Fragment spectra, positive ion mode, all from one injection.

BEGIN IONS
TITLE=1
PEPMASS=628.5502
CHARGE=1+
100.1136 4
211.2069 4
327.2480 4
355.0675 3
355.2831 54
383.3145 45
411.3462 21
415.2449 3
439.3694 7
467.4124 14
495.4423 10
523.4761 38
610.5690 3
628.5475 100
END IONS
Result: Fragments: 495.4423 C31H59O4+, 467.4124 C29H55O4+, 411.3462 C25H47O4+, 383.3145 C23H43O4+, 355.2831 C21H39O4+, 211.2069 C14H27O+. The ion is C37H74NO6+. Confidence 1.00. Observed at 8.4 min.

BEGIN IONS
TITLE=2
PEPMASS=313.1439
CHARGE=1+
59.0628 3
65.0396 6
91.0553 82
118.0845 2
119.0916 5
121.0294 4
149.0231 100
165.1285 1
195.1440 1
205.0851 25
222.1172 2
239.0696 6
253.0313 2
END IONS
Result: Fragments: 149.0231 C8H5O3+, 91.0553 C7H7+. The ion is C19H21O4+. Confidence 1.00. Observed at 3.1 min.

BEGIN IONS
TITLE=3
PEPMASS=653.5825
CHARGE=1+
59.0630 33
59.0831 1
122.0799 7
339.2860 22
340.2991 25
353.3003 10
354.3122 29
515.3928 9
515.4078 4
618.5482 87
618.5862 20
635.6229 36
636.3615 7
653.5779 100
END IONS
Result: The ion is C39H77N2O5+. This ion alone may not settle the call. Confidence 0.97. Observed at 8.4 min.

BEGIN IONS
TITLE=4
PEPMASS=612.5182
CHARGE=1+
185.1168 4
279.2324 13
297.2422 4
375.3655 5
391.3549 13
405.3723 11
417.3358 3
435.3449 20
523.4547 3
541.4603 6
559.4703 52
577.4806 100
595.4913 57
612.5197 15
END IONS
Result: Likely formula C36H66O6 ([M+NH4]+, ion C36H70NO6+). Confidence 0.86. Observed at 2.4 min.

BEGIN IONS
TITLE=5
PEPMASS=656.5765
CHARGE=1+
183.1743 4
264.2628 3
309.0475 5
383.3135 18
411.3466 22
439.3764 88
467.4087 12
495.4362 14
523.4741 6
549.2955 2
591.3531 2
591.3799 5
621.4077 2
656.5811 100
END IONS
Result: Main product ions: 523.4741 C33H63O4+, 467.4087 C29H55O4+, 439.3764 C27H51O4+, 411.3466 C25H47O4+, 383.3135 C23H43O4+. Best ion formula, uncertain: C39H78NO6+. Observed at 8.8 min.

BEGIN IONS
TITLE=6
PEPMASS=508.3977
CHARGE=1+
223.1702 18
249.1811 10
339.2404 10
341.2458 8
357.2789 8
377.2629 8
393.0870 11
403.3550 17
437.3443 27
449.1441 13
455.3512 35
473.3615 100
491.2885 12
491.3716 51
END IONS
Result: Fragments: 491.3716 C30H51O5+, 473.3615 C30H49O4+, 455.3512 C30H47O3+, 437.3443 C30H45O2+, 403.3550 C27H47O2+, 223.1702 C14H23O2+. Likely formula C30H50O5 ([M+NH4]+, ion C30H54NO5+). Confidence 0.94. Observed at 0.9 min.

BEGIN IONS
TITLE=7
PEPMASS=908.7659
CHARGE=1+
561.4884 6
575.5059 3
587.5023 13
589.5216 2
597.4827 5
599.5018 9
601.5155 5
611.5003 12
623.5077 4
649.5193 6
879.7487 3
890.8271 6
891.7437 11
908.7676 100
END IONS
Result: Fragment formulas: 891.7437 C58H99O6+, 611.5003 C40H67O4+, 587.5023 C38H67O4+. Lipid: TG 55:7 (C58H98O6, [M+NH4]+). Observed at 10.1 min.

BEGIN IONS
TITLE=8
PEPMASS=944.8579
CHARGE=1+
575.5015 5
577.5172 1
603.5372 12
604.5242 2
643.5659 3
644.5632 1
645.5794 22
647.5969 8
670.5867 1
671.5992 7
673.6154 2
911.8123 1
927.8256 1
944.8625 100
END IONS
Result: Likely formula C60H110O6 ([M+NH4]+, ion C60H114NO6+). Confidence 0.96. Observed at 11.1 min.

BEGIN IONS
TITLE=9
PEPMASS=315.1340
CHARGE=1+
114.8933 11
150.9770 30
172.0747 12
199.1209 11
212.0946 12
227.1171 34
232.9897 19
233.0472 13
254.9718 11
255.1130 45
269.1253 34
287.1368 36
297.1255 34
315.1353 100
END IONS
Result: Peaks explained: 297.1255 C17H17N2O3+, 255.1130 C15H15N2O2+. Likely formula C17H18N2O4 ([M+H]+, ion C17H19N2O4+). Confidence 0.90. Observed at 0.4 min.

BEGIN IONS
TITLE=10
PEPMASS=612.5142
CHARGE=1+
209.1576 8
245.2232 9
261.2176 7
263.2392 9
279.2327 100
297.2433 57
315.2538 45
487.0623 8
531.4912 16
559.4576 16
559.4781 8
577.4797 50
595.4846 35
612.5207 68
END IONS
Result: Peaks explained: 577.4797 C36H65O5+, 315.2538 C18H35O4+, 297.2433 C18H33O3+, 279.2327 C18H31O2+, 263.2392 C18H31O+. Likely formula C36H66O6 ([M+NH4]+, ion C36H70NO6+). Confidence 0.92. Observed at 3.1 min.
Candidates for C36H66O6 [M+NH4]+, with the chance of each: O=C(O)CCCCCCCC=CCCCCCCCCOC(=O)CCCCCCCC1OC1CCCCCCCCO 0.05; CCCCCCCCC1OC1CCCCCCCC(=O)OC(CCCCCCC1OC1CCCCCCCC)C(=O)O (in silico) 0.05; other 0.90

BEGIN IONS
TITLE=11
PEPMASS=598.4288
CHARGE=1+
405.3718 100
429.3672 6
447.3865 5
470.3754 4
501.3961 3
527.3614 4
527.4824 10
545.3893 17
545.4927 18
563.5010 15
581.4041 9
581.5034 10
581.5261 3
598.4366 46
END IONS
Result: Fragment formulas: 581.4041 C33H57O8+, 405.3718 C27H49O2+. Likely formula C33H56O8 ([M+NH4]+, ion C33H60NO8+). Confidence 0.94. Observed at 3.9 min.
Candidates for C33H56O8 [M+NH4]+, with the chance of each: CCCCCCCCCCCCCCCCCCCCCc1cc(O)cc(OC2OC(C(=O)O)C(O)C(O)C2O)c1 (in silico) 0.21; other 0.79

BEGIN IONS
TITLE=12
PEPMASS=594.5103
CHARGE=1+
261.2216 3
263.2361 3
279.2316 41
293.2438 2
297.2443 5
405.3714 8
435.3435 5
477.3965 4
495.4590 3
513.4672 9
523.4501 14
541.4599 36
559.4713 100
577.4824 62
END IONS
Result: Peaks explained: 577.4824 C36H65O5+, 559.4713 C36H63O4+. Likely formula C36H64O5 ([M+NH4]+, ion C36H68NO5+). Confidence 0.85. Observed at 3.6 min.

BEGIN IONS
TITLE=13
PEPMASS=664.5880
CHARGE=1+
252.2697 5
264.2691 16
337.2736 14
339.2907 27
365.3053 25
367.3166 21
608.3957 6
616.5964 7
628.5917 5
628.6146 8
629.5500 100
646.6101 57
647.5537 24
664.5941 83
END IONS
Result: Fragments: 629.5500 C41H73O4+, 365.3053 C23H41O3+, 339.2907 C21H39O3+. The ion is C41H78NO5+. Confidence 1.00. Observed at 8.3 min.

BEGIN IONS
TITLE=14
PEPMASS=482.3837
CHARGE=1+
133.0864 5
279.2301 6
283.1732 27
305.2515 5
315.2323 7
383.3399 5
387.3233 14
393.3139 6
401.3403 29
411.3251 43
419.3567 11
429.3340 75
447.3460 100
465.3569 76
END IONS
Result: Main product ions: 465.3569 C28H49O5+, 447.3460 C28H47O4+, 429.3340 C28H45O3+, 411.3251 C28H43O2+, 401.3403 C27H45O2+, 387.3233 C26H43O2+. Likely formula C28H48O5 ([M+NH4]+, ion C28H52NO5+). Confidence 0.83. Observed at 0.8 min.

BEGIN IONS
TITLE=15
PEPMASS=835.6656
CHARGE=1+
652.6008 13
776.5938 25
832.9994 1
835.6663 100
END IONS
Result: Lipid SM 42:2;O2 (C47H93N2O6P, [M+Na]+); chains and positions are not fixed. Confidence 0.99. Observed at 7.9 min.

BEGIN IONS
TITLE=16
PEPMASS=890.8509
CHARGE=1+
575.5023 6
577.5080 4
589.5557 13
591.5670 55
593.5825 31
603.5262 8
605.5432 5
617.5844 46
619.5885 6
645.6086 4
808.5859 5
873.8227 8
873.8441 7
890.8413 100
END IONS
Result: Fragment formulas: 617.5844 C41H77O3+, 591.5670 C39H75O3+. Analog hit: TG 56:2 | [M+NH4]+ | delta -42.0106 | -C2H2O. (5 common, 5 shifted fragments) Likely C57H108O5, observed as [M+NH4]+. Treat the relationship as a lead only. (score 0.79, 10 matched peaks). Observed at 11.3 min.

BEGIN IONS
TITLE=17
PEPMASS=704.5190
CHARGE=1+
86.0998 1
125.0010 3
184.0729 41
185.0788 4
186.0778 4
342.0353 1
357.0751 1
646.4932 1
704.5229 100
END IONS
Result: Main product ions: 184.0729 C5H15NO4P+, 125.0010 C2H6O4P+. phosphatidylcholine; PC 30:1; C38H74NO8P; [M+H]+. Observed at 5.6 min.

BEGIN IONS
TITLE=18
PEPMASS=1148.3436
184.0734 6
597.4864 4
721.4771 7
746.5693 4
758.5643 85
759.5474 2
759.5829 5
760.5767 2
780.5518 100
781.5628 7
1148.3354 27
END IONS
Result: No annotation. Observed at 6.5 min.

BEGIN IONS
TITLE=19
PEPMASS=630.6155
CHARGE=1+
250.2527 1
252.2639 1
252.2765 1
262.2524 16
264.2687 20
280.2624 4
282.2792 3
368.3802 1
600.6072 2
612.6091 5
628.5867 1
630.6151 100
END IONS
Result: Fragments are those of a ceramide. Mass fits Cer 42:2;O2, C42H81NO3, as [M+H-H2O]+. Observed at 8.6 min.

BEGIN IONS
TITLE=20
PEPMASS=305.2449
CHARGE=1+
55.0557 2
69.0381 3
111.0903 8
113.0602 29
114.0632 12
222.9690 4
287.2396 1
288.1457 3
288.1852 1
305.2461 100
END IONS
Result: The ion is C18H34NaO2+. This ion alone may not settle the call. Confidence 0.90. Observed at 2.5 min.

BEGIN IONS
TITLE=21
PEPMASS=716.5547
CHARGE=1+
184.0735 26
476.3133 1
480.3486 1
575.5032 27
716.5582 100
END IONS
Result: Assigned ions: 575.5032 C37H67O4+, 184.0735 C5H15NO4P+. Likely formula C40H78NO7P ([M+H]+, ion C40H79NO7P+). Confidence 0.99. Observed at 6.6 min.

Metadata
Organism: Homo sapiens
Run details: clinical group: bipolar disorder; material: fasted plasma; method: positive mode QTOF
Data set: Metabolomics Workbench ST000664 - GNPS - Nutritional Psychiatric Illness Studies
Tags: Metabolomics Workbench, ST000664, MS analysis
